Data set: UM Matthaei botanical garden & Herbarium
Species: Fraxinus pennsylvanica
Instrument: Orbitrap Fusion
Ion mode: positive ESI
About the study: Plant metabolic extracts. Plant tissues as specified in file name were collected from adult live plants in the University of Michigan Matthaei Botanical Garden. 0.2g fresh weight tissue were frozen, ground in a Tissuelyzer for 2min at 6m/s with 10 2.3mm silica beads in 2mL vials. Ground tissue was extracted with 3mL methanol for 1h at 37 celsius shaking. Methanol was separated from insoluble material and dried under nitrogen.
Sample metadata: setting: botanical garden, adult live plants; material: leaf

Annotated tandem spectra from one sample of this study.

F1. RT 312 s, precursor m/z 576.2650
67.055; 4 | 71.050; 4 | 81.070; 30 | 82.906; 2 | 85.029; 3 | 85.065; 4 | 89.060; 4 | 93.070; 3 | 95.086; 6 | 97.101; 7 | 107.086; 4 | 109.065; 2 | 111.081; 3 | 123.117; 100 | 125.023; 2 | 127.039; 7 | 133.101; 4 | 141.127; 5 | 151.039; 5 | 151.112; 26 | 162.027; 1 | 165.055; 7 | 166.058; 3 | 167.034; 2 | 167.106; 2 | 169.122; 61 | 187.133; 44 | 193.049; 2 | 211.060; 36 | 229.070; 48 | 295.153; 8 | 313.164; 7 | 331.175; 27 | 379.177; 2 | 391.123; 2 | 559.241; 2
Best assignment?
Likely formula C26H38O13 ([M+NH4]+, ion C26H42NO13+).

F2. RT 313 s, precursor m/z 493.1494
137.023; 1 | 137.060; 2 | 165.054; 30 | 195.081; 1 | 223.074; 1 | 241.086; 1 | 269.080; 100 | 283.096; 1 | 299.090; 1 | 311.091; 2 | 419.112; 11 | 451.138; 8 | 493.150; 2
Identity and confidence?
The ion is C27H25O9+.

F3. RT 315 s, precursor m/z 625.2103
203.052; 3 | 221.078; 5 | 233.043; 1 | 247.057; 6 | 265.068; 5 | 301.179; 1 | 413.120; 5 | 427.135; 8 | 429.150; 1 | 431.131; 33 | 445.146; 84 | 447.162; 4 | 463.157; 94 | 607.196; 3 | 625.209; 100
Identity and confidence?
Likely formula C27H38O15 ([M+Na]+, ion C27H38NaO15+). Class: Prenol lipids.
Ranked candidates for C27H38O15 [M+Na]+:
32% CC=C1C(OC2OC(CO)C(O)C(O)C2O)OC=C(C(=O)OC)C1CC(=O)OCC(C(=O)O)C1CCC(C)C1C(=O)O
68% other

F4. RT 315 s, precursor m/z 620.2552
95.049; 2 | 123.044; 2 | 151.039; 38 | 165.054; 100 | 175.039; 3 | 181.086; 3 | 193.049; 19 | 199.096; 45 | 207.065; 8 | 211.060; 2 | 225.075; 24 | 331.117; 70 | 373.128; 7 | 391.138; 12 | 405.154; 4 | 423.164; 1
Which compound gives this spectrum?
Likely formula C27H38O15 ([M+NH4]+, ion C27H42NO15+). Class: Prenol lipids.
Ranked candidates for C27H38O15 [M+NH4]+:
38% CC=C1C(OC2OC(CO)C(O)C(O)C2O)OC=C(C(=O)OC)C1CC(=O)OCC(C(=O)O)C1CCC(C)C1C(=O)O
62% other

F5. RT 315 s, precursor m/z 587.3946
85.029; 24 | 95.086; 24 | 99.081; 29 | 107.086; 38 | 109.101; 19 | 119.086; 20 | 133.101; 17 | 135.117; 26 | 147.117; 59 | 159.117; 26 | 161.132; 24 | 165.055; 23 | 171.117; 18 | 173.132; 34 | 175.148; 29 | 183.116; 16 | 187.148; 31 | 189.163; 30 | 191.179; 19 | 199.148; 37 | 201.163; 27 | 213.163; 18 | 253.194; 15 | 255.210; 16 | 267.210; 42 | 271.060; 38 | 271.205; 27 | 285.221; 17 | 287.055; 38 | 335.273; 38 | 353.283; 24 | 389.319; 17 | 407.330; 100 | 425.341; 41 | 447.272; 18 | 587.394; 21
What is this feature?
The ion is C35H55O7+.

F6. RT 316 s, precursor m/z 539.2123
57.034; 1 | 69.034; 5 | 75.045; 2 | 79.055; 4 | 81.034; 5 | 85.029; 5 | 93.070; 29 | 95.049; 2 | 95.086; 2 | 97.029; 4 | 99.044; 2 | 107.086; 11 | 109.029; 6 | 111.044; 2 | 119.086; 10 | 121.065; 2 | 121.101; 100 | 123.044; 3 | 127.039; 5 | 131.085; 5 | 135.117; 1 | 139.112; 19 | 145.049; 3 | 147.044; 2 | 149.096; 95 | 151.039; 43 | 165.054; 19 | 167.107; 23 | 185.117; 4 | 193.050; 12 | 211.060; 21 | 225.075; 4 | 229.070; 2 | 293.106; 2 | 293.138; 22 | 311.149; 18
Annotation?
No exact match. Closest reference: cypellocarpin A, CC(C)(O)C1CC=C(C(=O)OCC2OC(Oc3cc(C(=O)O)cc(O)c3O)C(O)C(O)C2O)CC1 ([M+H-H2O]+ 481.1704), shifted by +58.0419 (+C3H6O). That gives C26H35O12+. The scaffold is a hypothesis.

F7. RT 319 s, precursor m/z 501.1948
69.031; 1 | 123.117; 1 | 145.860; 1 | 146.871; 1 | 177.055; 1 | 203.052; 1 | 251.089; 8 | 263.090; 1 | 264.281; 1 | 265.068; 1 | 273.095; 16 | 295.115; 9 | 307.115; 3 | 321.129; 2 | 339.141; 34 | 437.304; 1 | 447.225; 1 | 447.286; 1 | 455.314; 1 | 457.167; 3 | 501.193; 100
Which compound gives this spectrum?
Likely formula C21H34O12 ([M+Na]+, ion C21H34NaO12+). Class: Prenol lipids.

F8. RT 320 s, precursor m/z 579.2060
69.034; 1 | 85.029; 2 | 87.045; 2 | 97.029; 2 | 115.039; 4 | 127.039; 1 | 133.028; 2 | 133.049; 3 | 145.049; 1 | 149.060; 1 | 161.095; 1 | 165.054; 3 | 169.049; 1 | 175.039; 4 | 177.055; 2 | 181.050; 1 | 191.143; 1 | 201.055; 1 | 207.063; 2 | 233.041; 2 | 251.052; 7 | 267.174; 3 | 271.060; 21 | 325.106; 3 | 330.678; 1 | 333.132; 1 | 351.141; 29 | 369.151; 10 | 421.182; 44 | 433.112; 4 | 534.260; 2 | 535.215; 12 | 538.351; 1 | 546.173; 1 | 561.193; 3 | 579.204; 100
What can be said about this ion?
Likely formula C26H36O13 ([M+Na]+, ion C26H36NaO13+).

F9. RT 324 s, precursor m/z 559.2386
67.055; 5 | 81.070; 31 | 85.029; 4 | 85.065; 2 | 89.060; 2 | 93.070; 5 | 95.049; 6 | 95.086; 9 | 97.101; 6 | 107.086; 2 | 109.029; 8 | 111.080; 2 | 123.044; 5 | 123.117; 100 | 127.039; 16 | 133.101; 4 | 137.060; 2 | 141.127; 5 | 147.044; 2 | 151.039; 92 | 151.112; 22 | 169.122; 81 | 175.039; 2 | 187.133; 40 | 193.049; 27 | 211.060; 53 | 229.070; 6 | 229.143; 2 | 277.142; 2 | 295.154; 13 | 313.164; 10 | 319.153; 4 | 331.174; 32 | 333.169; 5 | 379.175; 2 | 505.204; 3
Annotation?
Likely formula C26H38O13 ([M+H]+, ion C26H39O13+).

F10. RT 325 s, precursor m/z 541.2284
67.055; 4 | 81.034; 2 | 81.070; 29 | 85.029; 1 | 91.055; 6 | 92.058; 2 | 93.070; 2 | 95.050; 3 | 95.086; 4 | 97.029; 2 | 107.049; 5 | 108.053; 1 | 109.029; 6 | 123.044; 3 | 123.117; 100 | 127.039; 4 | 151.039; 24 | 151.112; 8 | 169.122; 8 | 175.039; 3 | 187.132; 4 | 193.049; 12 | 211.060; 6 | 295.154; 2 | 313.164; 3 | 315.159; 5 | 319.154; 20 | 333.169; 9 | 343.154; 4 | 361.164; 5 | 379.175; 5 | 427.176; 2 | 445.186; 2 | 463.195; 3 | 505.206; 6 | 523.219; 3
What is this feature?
The ion is C26H37O12+.

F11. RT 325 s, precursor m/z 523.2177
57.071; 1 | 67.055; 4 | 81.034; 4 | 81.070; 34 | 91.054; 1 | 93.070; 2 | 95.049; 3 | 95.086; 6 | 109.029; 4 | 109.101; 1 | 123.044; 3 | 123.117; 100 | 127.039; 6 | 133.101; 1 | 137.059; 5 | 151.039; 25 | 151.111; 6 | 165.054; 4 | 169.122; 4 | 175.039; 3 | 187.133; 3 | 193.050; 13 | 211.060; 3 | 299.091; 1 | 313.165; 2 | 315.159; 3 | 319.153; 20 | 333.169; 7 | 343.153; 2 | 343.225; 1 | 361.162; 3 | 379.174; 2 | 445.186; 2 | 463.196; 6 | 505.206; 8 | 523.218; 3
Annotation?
The ion is C26H35O11+.

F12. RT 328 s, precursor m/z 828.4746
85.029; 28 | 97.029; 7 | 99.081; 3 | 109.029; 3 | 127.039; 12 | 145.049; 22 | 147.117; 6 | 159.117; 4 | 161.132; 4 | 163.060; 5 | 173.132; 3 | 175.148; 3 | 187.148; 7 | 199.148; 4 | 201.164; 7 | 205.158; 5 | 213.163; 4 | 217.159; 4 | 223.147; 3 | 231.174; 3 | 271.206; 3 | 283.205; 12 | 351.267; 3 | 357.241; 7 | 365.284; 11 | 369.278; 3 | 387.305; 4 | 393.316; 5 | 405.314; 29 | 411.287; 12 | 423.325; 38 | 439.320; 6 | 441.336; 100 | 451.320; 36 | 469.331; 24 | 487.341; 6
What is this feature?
Likely formula C42H66O15 ([M+NH4]+, ion C42H70NO15+).

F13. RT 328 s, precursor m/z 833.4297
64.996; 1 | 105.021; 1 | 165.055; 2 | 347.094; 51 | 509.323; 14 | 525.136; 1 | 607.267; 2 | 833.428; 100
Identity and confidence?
The ion is C42H66NaO15+. Class: Prenol lipids.
Ranked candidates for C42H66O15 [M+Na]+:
7% Rivaloside B, CC1(C)CCC2(C(=O)OC3OC(COC4OC(CO)C(O)C(O)C4O)C(O)C(O)C3O)CCC3(C)C(=CCC4C5(C)CC(O)C(O)C(C)(C)C5CCC43C)C2C1=O
3% C=C(C(=O)O)C1CCC2(C)C(CC=C3C4CC(C)(C)CCC4(C(=O)OC4OC(COC5OC(CO)C(O)C(O)C5O)C(O)C(O)C4O)CCC32C)C1(C)CCCO
90% other

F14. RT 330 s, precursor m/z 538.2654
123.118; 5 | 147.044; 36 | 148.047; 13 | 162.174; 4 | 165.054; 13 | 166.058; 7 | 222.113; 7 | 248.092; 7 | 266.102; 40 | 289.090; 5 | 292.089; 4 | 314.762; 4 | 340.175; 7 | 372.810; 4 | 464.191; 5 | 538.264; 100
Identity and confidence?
Unassigned.

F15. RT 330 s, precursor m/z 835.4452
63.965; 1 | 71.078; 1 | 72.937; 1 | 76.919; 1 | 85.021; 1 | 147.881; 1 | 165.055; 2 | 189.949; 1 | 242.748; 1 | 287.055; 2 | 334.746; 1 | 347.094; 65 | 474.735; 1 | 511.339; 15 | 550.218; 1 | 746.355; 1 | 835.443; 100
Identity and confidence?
The ion is C42H68NaO15+.
Ranked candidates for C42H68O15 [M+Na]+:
13% CC1(C)CCC2(C(=O)OC3OC(CO)C(O)C(O)C3OC3OC(CO)C(O)C(O)C3O)CCC3(C)C(=CCC4C5(C)CC(O)C(O)C(C)(CO)C5CCC43C)C2C1
11% CC1(C)CCC2(C(=O)OC3OC(CO)C(O)C(O)C3OC3OC(CO)C(O)C(O)C3O)CCC3(C)C(=CCC4C5(C)CC(O)C(O)C(C)(C)C5CCC43C)C2C1O
10% CC1CCC2(C(=O)OC3OC(CO)C(OC4OC(CO)C(O)C(O)C4O)C(O)C3O)CCC3(C)C(=CCC4C5(C)CC(O)C(O)C(C)(CO)C5CCC43C)C2C1C
4% CC1CCC2(C(=O)OC3OC(CO)C(O)C(O)C3OC3OC(CO)C(O)C(O)C3O)CCC3(C)C(=CCC4C5(C)CC(O)C(O)C(C)(CO)C5CCC43C)C2C1C
62% other

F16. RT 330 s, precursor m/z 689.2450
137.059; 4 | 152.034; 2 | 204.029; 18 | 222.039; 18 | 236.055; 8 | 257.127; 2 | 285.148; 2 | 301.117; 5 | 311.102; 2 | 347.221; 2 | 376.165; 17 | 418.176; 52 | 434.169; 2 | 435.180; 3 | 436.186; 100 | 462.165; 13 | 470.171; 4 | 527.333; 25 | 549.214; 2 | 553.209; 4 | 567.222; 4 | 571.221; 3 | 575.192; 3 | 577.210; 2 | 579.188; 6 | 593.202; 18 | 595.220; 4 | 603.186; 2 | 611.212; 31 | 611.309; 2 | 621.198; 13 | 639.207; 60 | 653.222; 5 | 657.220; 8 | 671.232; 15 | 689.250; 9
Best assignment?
Likely formula C35H36N4O11 ([M+H]+, ion C35H37N4O11+). Class: Tetrapyrroles and derivatives.

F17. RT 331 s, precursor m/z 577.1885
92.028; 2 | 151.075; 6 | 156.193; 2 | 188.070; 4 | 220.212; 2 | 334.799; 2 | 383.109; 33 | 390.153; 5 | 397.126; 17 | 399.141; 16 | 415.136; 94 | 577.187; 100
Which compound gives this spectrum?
Likely formula C26H34O13 ([M+Na]+, ion C26H34NaO13+). Class: Prenol lipids.
Ranked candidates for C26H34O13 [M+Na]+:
24% CC=C1C(OC2OC(CO)C(O)C(O)C2O)OC=C(C(=O)OC)C1CC(=O)OCCc1ccc(O)c(OC)c1
5% 4''-Methyloleuropein, CC=C1C(OC2OC(CO)C(O)C(O)C2O)OC=C(C(=O)OC)C1CC(=O)OCCc1ccc(OC)c(O)c1
5% COC(=O)C1=COC(OC2OC(CO)C(O)C(O)C2O)C(=CCO)C1CC(=O)OCCc1ccc(OC)cc1 (in silico)
66% other

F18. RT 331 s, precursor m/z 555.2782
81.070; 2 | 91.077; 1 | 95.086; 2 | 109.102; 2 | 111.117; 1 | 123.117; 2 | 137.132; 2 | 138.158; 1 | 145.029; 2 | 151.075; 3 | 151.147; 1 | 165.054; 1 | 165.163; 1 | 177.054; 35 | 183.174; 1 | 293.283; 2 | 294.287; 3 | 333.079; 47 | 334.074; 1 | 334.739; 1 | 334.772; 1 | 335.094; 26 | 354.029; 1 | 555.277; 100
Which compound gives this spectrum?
Likely formula C26H44O11 ([M+Na]+, ion C26H44NaO11+).
